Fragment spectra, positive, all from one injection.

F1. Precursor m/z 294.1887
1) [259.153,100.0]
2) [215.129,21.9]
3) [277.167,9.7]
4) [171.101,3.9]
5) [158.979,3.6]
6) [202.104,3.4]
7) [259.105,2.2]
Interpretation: C13H28NO6+; most likely C13H24O6 as [M+NH4]+. No structure assigned. Elutes at 14.5 min.
Ranked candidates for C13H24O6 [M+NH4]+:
- bis(2-hydroxyethyl) nonanedioate, O=C(CCCCCCCC(=O)OCCO)OCCO 0.43
- 9-[2-(2-hydroxyethoxy)ethoxy]-9-oxononanoic acid, O=C(O)CCCCCCCC(=O)OCCOCCO 0.18
- bis(2-hydroxyethyl) 2,2-di(propan-2-yl)propanedioate, CC(C)C(C(=O)OCCO)(C(=O)OCCO)C(C)C 0.07
- not listed 0.32
Annotated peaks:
- 277.167 C13H25O6+ loss of NH3
- 259.153 C13H23O5+ loss of H2O + NH3
- 215.129 C11H19O4+ loss of C2H9NO2

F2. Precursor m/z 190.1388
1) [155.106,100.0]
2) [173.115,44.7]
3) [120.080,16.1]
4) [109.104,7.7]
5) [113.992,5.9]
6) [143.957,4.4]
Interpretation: Unassigned. Elutes at 14.6 min.

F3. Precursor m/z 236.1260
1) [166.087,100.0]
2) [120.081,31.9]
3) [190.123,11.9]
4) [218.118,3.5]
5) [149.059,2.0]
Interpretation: Phe-C4:0, C13H17NO3, [M+H]+, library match (level 2). SMILES CCCC(=O)NC(Cc1ccccc1)C(=O)O. Elutes at 15.1 min.
Annotated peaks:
- 190.123 C12H16NO+ loss of CH2O2
- 166.087 C9H12NO2+ (piece *NC(Cc1ccccc1)C(=O)O)
- 149.059 C9H9O2+ (piece *C(Cc1ccccc1)C(=O)O)
- 120.081 C8H10N+ phenylalanine immonium

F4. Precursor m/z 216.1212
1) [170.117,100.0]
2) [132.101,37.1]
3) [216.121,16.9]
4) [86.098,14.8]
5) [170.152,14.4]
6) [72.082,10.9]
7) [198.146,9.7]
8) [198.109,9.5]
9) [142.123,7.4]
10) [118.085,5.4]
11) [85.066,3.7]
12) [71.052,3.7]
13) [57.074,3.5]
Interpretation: C10H18NO4+; most likely C10H17NO4 as [M+H]+. No structure assigned. Likely class: Carboxylic acids and derivatives. Elutes at 15.1 min.
Annotated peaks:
- 170.117 C9H16NO2+ loss of CH2O2
- 142.123 C8H16NO+ loss of C2H2O3
- 132.101 C6H14NO2+ loss of C4H4O2
- 118.085 C5H12NO2+ loss of C5H6O2
- 86.098 C5H12N+
- 72.082 C4H10N+

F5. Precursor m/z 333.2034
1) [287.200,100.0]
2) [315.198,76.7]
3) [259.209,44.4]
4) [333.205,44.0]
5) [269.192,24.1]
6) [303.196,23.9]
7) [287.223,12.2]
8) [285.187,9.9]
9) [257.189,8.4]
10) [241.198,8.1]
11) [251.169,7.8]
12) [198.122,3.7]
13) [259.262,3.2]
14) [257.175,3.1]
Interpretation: C20H29O4+; most likely C20H28O4 as [M+H]+. No structure assigned. Elutes at 15.2 min.
Annotated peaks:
- 333.205 C20H29O4+ precursor
- 315.198 C20H27O3+ loss of H2O
- 303.196 C19H27O3+ loss of CH2O
- 287.200 C19H27O2+ loss of CH2O2
- 285.187 C19H25O2+ loss of CH4O2
- 269.192 C19H25O+ loss of CH2O2 + H2O
- 259.209 C18H27O+ loss of C2H2O3
- 257.189 C18H25O+ loss of C2H4O3
- 241.198 C18H25+ loss of C2H4O4

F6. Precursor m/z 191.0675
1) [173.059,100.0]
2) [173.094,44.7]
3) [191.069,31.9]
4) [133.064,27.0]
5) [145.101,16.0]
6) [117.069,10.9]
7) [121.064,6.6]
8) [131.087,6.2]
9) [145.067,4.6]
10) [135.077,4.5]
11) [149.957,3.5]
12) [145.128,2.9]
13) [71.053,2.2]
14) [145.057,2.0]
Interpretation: Composition C11H11O3+; not identified further. Elutes at 15.2 min.
Annotated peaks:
- 191.069 C11H11O3+ precursor
- 173.059 C11H9O2+ loss of H2O
- 145.067 C10H9O+ loss of CH2O2
- 133.064 C9H9O+ loss of C2H2O2
- 121.064 C8H9O+ loss of C3H2O2
- 117.069 C9H9+ loss of C2H2O3

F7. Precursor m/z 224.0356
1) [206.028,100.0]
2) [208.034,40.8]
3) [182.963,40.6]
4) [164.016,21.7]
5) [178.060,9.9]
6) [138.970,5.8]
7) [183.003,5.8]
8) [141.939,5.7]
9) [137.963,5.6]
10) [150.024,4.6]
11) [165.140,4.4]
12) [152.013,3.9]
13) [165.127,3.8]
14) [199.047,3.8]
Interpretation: C10H10NO3S+; most likely C10H9NO3S as [M+H]+. No structure assigned. Elutes at 15.2 min.
Ranked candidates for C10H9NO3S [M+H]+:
- O=C(O)CCn1c(=O)sc2ccccc21 0.45
- 2-(3-oxo-4H-1,4-benzothiazin-2-yl)acetic acid, O=C(O)CC1Sc2ccccc2NC1=O 0.17
- 3-(2-Thioxo-benzooxazol-3-yl)-propionic acid, O=C(O)CCn1c(=S)oc2ccccc21 0.05
- 3-(3-oxo-2,1-benzothiazol-1-yl)propanoic acid, O=C(O)CCn1sc(=O)c2ccccc21 0.03
- not listed 0.30
Annotated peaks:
- 206.028 C10H8NO2S+ loss of H2O
- 164.016 C8H6NOS+ loss of C2H4O2

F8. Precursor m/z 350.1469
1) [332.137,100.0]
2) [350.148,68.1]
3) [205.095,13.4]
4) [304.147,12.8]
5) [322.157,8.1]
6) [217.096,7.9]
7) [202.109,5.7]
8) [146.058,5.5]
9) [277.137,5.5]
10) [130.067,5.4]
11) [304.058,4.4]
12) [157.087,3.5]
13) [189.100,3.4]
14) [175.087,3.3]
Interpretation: C20H20N3O3+; most likely C20H19N3O3 as [M+H]+. No structure assigned. Elutes at 15.3 min.
Ranked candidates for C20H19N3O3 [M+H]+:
- O=C1NC(Cc2ccccc2)C(=O)N2C1CC1(O)c3ccccc3NC21 0.48
- O=C1NC(Cc2cn(O)c3ccccc23)C(=O)NC1Cc1ccccc1 0.05
- not listed 0.47
Annotated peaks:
- 350.148 C20H20N3O3+ precursor
- 332.137 C20H18N3O2+ loss of H2O
- 322.157 C19H20N3O2+ loss of CO
- 304.147 C19H18N3O+ loss of CH2O2
- 277.137 C18H17N2O+ loss of C2H3NO2
- 217.096 C12H13N2O2+
- 205.095 C11H13N2O2+
- 146.058 C4H8N3O3+
- 130.067 C9H8N+

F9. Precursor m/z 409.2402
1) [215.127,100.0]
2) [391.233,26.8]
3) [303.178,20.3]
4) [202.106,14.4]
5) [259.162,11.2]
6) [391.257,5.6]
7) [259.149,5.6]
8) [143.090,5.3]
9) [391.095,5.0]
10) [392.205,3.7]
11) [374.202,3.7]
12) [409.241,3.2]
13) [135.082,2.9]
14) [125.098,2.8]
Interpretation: C19H37O9+; most likely C19H36O9 as [M+H]+. No structure assigned. Elutes at 15.3 min.
Ranked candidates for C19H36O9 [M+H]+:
- O=C(O)CCCCCCCC(=O)OCCOCCOCCOCCOCCO (in silico) 0.20
- not listed 0.80
Annotated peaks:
- 409.241 C19H37O9+ precursor
- 391.233 C19H35O8+ loss of H2O
- 303.178 C15H27O6+
- 215.127 C11H19O4+

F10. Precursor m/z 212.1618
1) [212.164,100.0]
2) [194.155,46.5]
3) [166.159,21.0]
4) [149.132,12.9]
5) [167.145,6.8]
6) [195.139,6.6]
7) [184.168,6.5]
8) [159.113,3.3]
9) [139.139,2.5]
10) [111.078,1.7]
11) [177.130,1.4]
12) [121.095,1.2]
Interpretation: Composition C12H22NO2+; not identified further. Elutes at 15.4 min.
Ranked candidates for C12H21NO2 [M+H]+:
- azacyclotridecane-2,13-dione, O=C1CCCCCCCCCCC(=O)N1 0.45
- 3-heptylpiperidine-2,6-dione, CCCCCCCC1CCC(=O)NC1=O 0.04
- not listed 0.51
Annotated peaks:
- 212.164 C12H22NO2+ precursor
- 195.139 C12H19O2+ loss of NH3
- 194.155 C12H20NO+ loss of H2O
- 167.145 C11H19O+ loss of CH3NO
- 166.159 C11H20N+ loss of CH2O2
- 149.132 C11H17+ loss of CH5NO2

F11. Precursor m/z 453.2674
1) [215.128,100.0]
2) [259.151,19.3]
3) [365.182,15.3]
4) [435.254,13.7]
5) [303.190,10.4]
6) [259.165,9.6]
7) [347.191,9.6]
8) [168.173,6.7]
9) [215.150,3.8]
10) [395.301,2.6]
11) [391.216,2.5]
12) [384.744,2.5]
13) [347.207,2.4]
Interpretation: C21H41O10+; most likely C21H40O10 as [M+H]+. No structure assigned. Elutes at 15.5 min.
Ranked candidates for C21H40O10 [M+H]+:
- O=C(CCCCCCCC(=O)OCCOCCOCCO)OCCOCCOCCO (in silico) 0.09
- O=C(O)CCCCCCCC(=O)OCCOCCOCCOCCOCCOCCO (in silico) 0.04
- not listed 0.87
Annotated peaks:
- 435.254 C21H39O9+ loss of H2O
- 365.182 C16H29O9+ loss of C5H12O
- 259.151 C13H23O5+
- 215.128 C11H19O4+

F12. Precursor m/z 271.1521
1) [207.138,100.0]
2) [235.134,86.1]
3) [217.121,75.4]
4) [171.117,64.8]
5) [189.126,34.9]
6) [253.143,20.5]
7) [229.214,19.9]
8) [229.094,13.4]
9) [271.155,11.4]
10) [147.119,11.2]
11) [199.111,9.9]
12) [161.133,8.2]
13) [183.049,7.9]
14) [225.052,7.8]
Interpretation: C14H23O5+; most likely C14H22O5 as [M+H]+. No structure assigned. Elutes at 15.5 min.
Annotated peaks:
- 271.155 C14H23O5+ precursor
- 253.143 C14H21O4+ loss of H2O
- 235.134 C14H19O3+ loss of 2 H2O
- 217.121 C14H17O2+ loss of 3 H2O
- 207.138 C13H19O2+ loss of CH2O2 + H2O
- 199.111 C14H15O+ loss of H8O4
- 189.126 C13H17O+ loss of CH6O4
- 171.117 C13H15+
- 161.133 C12H17+

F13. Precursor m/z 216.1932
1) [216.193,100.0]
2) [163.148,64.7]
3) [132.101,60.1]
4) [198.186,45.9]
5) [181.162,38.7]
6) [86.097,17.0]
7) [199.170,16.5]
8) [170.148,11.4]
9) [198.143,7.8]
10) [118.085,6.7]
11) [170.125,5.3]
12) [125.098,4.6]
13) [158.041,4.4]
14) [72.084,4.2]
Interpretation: Composition C12H26NO2+; not identified further. Elutes at 15.5 min.
Annotated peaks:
- 199.170 C12H23O2+ loss of NH3
- 198.186 C12H24NO+ loss of H2O
- 163.148 C12H19+ loss of 2 H2O + NH3
- 132.101 C6H14NO2+ loss of C6H12
- 118.085 C5H12NO2+ loss of C7H14
- 86.097 C5H12N+

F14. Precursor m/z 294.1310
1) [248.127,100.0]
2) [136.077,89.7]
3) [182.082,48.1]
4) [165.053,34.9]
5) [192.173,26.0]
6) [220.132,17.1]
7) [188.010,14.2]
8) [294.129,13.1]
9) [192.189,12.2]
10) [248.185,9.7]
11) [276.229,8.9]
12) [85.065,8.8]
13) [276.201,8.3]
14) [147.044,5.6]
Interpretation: C15H20NO5+; most likely C15H19NO5 as [M+H]+. No structure assigned. Elutes at 15.7 min.
Annotated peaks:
- 248.127 C14H18NO3+ loss of CH2O2
- 220.132 C13H18NO2+ loss of C2H2O3
- 182.082 C9H12NO3+
- 165.053 C9H9O3+
- 147.044 C9H7O2+
- 136.077 C8H10NO+
- 85.065 C5H9O+

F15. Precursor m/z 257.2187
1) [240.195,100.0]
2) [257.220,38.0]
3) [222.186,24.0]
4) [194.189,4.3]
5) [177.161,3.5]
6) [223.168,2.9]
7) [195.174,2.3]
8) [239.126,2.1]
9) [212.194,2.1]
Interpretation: Composition C14H29N2O2+; not identified further. Elutes at 15.8 min.
Ranked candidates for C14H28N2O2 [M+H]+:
- tetradecanediamide, NC(=O)CCCCCCCCCCCCC(N)=O 0.24
- not listed 0.76
Annotated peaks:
- 257.220 C14H29N2O2+ precursor
- 240.195 C14H26NO2+ loss of NH3
- 222.186 C14H24NO+ loss of H2O + NH3
- 194.189 C13H24N+ loss of CH5NO2

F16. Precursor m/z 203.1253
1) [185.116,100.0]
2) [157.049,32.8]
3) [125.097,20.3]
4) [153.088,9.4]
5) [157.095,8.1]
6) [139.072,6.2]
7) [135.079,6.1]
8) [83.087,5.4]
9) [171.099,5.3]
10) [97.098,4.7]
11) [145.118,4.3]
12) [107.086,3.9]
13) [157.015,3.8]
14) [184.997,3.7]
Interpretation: C10H19O4+; most likely C10H18O4 as [M+H]+. No structure assigned. Elutes at 16.0 min.
Ranked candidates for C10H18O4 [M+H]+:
- COC(=O)CCCCCCCC(=O)O 0.34
- Sebacic acid, O=C(O)CCCCCCCCC(=O)O 0.06
- not listed 0.60
Annotated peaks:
- 185.116 C10H17O3+ loss of H2O
- 135.079 C9H11O+ loss of CH8O3
- 125.097 C8H13O+ loss of C2H6O3
- 83.087 C6H11+

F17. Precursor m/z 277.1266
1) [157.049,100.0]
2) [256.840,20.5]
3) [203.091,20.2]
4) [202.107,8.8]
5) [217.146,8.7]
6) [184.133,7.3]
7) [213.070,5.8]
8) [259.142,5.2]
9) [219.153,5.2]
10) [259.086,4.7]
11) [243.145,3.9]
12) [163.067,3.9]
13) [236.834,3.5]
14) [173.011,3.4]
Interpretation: Composition C12H21O7+; not identified further. This ion alone may not settle the call. Elutes at 16.0 min.
Annotated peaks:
- 203.091 C9H15O5+ loss of C3H6O2
- 157.049 C7H9O4+

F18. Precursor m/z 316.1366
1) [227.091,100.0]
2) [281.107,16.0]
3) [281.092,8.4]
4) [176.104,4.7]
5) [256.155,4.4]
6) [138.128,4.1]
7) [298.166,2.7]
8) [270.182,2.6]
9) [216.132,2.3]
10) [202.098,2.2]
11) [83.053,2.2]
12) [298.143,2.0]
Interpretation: Composition C12H23NNaO7+; not identified further. This ion alone may not settle the call. Elutes at 16.1 min.
Annotated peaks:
- 176.104 C9H15NNaO+
- 138.128 C9H16N+

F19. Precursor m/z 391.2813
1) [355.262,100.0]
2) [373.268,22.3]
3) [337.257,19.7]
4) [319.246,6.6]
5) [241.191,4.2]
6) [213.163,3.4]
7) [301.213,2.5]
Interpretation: Composition C24H39O4+; not identified further. Likely class: Steroids and steroid derivatives. Elutes at 16.1 min.
Annotated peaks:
- 355.262 C24H35O2+ loss of 2 H2O
- 337.257 C24H33O+ loss of 3 H2O
- 319.246 C24H31+ loss of H8O4

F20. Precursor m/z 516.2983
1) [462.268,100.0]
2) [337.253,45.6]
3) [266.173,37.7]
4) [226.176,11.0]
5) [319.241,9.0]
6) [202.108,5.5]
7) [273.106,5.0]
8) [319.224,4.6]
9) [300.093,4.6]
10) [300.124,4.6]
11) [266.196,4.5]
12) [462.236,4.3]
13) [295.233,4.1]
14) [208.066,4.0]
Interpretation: C26H46NO7S+; most likely C26H45NO7S as [M+H]+. No structure assigned. Likely class: Steroids and steroid derivatives. Elutes at 16.2 min.
Ranked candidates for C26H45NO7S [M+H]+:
- taurohyocholic acid, CC(CCC(=O)NCCS(=O)(=O)O)C1CCC2C3C(O)C(O)C4CC(O)CCC4(C)C3CCC12C 0.07
- CC(CCC(=O)NCCS(=O)(=O)O)C1CCC2C3(O)CCC4CC(O)CCC4(C)C3CC(O)C12C 0.06
- Taurocholic acid, CC(CCC(=O)NCCS(=O)(=O)O)C1CCC2C3C(O)CC4CC(O)CCC4(C)C3CC(O)C12C 0.05
- CC(CCC(=O)NCCS(=O)(=O)O)C1CCC2C3C(O)CC4CC(O)CCC4(C)C3C(O)CC12C 0.04
- not listed 0.78
Annotated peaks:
- 462.268 C26H40NO4S+ loss of 3 H2O
- 319.241 C24H31+
- 319.224 C20H31O3+
- 300.093 C13H18NO5S+
- 266.173 C15H24NO3+
- 208.066 C7H14NO4S+
- 202.108 C9H16NO4+

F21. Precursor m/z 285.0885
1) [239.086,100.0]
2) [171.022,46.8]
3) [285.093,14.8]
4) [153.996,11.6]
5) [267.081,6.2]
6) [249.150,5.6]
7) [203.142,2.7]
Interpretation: C12H17N2O4S+; most likely C12H16N2O4S as [M+H]+. No structure assigned. Elutes at 16.3 min.
Ranked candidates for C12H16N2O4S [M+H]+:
- CCC(C)C(NC(=O)c1cc(C(N)=O)cs1)C(=O)O 0.19
- 3-methyl-2-[(2-nitrophenyl)sulfanylamino]pentanoic acid, CCC(C)C(NSc1ccccc1[N+](=O)[O-])C(=O)O 0.12
- not listed 0.69
Annotated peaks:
- 285.093 C12H17N2O4S+ precursor
- 267.081 C12H15N2O3S+ loss of H2O
- 239.086 C11H15N2O2S+ loss of CH2O2
- 171.022 C6H7N2O2S+
- 153.996 C6H4NO2S+

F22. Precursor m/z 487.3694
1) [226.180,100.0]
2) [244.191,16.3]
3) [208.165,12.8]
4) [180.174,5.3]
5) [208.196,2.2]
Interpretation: Composition C26H51N2O6+; not identified further. Elutes at 16.3 min.
Annotated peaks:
- 244.191 C13H26NO3+
- 226.180 C13H24NO2+
- 180.174 C12H22N+

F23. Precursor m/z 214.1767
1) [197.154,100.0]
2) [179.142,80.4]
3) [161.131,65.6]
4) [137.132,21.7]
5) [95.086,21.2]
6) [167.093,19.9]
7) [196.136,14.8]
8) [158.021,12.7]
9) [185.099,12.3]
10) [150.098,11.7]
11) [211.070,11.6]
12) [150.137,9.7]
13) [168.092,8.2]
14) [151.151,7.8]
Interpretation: Composition C12H24NO2+; not identified further. Elutes at 16.4 min.
Annotated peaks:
- 197.154 C12H21O2+ loss of NH3
- 179.142 C12H19O+ loss of H2O + NH3
- 161.131 C12H17+ loss of 2 H2O + NH3
- 137.132 C10H17+ loss of C2H7NO2
- 95.086 C7H11+

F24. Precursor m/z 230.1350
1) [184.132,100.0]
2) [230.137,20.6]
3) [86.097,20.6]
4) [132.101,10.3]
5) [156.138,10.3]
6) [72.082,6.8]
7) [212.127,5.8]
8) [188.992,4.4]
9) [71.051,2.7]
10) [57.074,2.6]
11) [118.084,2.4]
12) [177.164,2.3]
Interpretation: C11H20NO4+; most likely C11H19NO4 as [M+H]+. No structure assigned. Likely class: Carboxylic acids and derivatives. Elutes at 16.4 min.
Annotated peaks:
- 230.137 C11H20NO4+ precursor
- 212.127 C11H18NO3+ loss of H2O
- 184.132 C10H18NO2+ loss of CH2O2
- 156.138 C9H18NO+ loss of C2H2O3
- 132.101 C6H14NO2+ loss of C5H6O2
- 86.097 C5H12N+
- 72.082 C4H10N+

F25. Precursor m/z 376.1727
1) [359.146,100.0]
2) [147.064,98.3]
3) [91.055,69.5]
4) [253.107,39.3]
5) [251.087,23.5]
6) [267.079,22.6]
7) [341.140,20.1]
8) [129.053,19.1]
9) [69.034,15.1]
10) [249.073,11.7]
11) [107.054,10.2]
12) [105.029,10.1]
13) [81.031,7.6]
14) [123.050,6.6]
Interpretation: C20H26NO6+; most likely C20H22O6 as [M+NH4]+. No structure assigned. Elutes at 16.6 min.
Ranked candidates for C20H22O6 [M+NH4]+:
- OCC(O)C1OC(c2ccccc2)OC2COC(c3ccccc3)OC21 0.16
- OCC1OC(c2ccccc2)OC2COC(c3ccccc3)OC2C1O 0.06
- OCC1OC(c2ccccc2)OCC2OC(c3ccccc3)OC2C1O 0.05
- OC1COC(c2ccccc2)OCC2OC(c3ccccc3)OC2C1O 0.05
- OCC1OC(c2ccccc2)OC2C(CO)OC(c3ccccc3)OC12 0.04
- not listed 0.64
Annotated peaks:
- 359.146 C20H23O6+ loss of NH3
- 341.140 C20H21O5+ loss of H2O + NH3
- 253.107 C13H17O5+
- 147.064 C6H11O4+
- 129.053 C6H9O3+
- 91.055 C7H7+
- 69.034 C4H5O+

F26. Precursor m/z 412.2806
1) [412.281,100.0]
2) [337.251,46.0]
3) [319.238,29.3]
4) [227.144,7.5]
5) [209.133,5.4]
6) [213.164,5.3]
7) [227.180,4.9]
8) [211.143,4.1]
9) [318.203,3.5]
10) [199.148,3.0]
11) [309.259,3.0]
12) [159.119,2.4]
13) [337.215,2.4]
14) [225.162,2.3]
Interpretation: Composition C26H38NO3+; not identified further. May be an in-source fragment. Elutes at 16.6 min.
Annotated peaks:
- 412.281 C26H38NO3+ precursor
- 337.251 C24H33O+ loss of C2H5NO2
- 337.215 C23H29O2+ loss of C3H9NO
- 318.203 C19H28NO3+ loss of C7H10
- 309.259 C23H33+
- 227.180 C17H23+
- 227.144 C16H19O+
- 225.162 C17H21+
- 213.164 C16H21+
- 209.133 C16H17+
- 199.148 C15H19+

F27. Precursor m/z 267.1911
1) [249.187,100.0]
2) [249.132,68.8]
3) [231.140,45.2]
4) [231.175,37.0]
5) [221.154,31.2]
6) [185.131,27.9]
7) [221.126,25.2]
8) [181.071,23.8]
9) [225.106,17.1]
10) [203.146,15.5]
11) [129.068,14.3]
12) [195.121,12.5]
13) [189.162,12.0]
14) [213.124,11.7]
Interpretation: No confident match or formula. Elutes at 16.8 min.

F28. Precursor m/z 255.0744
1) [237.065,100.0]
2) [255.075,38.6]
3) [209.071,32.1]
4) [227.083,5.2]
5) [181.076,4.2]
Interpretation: C14H11N2O3+; most likely C14H10N2O3 as [M+H]+. No structure assigned. Elutes at 16.8 min.
Ranked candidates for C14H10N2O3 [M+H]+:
- 6-(hydroxymethyl)phenazine-1-carboxylic acid, O=C(O)c1cccc2nc3c(CO)cccc3nc12 0.23
- not listed 0.77
Annotated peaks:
- 255.075 C14H11N2O3+ precursor
- 237.065 C14H9N2O2+ loss of H2O
- 227.083 C13H11N2O2+ loss of CO
- 209.071 C13H9N2O+ loss of CH2O2
- 181.076 C12H9N2+ loss of C2H2O3

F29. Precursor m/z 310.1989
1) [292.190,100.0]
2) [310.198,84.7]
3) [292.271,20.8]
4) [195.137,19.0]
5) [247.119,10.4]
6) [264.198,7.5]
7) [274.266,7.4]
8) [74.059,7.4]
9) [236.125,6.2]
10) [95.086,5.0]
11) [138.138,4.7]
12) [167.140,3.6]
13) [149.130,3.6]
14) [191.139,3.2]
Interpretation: Composition C17H28NO4+; not identified further. Elutes at 16.9 min.
Annotated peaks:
- 292.190 C17H26NO3+ loss of H2O
- 264.198 C16H26NO2+ loss of CH2O2
- 195.137 C12H19O2+
- 95.086 C7H11+
- 74.059 C3H8NO+

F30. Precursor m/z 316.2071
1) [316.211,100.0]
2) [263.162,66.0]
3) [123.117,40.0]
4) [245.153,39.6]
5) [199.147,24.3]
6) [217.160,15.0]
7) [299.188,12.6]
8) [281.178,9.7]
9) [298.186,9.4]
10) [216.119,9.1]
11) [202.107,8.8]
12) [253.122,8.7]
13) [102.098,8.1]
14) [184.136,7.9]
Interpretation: No confident match or formula. Elutes at 16.9 min.

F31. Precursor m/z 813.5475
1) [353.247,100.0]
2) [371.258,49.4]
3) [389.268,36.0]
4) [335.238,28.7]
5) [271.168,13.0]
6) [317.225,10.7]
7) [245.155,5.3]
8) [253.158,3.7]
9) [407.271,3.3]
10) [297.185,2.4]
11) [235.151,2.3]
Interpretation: Composition C48H77O10+; not identified further. Elutes at 17.1 min.
Annotated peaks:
- 389.268 C24H37O4+
- 371.258 C24H35O3+
- 353.247 C24H33O2+
- 335.238 C24H31O+
- 317.225 C24H29+
- 271.168 C18H23O2+
- 245.155 C16H21O2+

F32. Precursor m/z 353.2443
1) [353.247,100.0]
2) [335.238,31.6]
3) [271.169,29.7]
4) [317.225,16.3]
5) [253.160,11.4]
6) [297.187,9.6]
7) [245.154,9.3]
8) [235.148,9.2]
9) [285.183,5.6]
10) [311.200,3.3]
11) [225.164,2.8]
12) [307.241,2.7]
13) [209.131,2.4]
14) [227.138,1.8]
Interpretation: Composition C24H33O2+; not identified further. Elutes at 17.1 min.
Annotated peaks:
- 353.247 C24H33O2+ precursor
- 335.238 C24H31O+ loss of H2O
- 317.225 C24H29+ loss of 2 H2O
- 311.200 C21H27O2+ loss of C3H6
- 307.241 C23H31+ loss of CH2O2
- 297.187 C20H25O2+ loss of C4H8
- 285.183 C19H25O2+ loss of C5H8
- 271.169 C18H23O2+ loss of C6H10
- 253.160 C18H21O+
- 245.154 C16H21O2+
- 235.148 C18H19+
- 225.164 C17H21+
- 209.131 C16H17+

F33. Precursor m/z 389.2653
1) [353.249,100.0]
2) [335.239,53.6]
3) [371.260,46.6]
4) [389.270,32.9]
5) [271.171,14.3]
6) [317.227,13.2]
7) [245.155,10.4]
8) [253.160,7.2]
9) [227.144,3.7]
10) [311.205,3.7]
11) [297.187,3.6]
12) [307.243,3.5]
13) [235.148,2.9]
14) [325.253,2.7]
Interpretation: Composition C24H37O4+; not identified further. Likely class: Steroids and steroid derivatives. Co-elutes with F31, which gives this ion as a fragment: possibly formed in the source. Elutes at 17.1 min.
Annotated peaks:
- 389.270 C24H37O4+ precursor
- 371.260 C24H35O3+ loss of H2O
- 353.249 C24H33O2+ loss of 2 H2O
- 335.239 C24H31O+ loss of 3 H2O
- 317.227 C24H29+ loss of H8O4
- 271.171 C18H23O2+
- 245.155 C16H21O2+

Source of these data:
Source: Aspergillus sydowii
Acquired on: TripleTOF 5600
This injection: time: 4 days; treatment: 1 M NaCl (optimal); strain: EXF-12860; material: culture supernatant; method: TripleTOF 5600+ positive, Phenyl-Hexyl nanoLC
Project: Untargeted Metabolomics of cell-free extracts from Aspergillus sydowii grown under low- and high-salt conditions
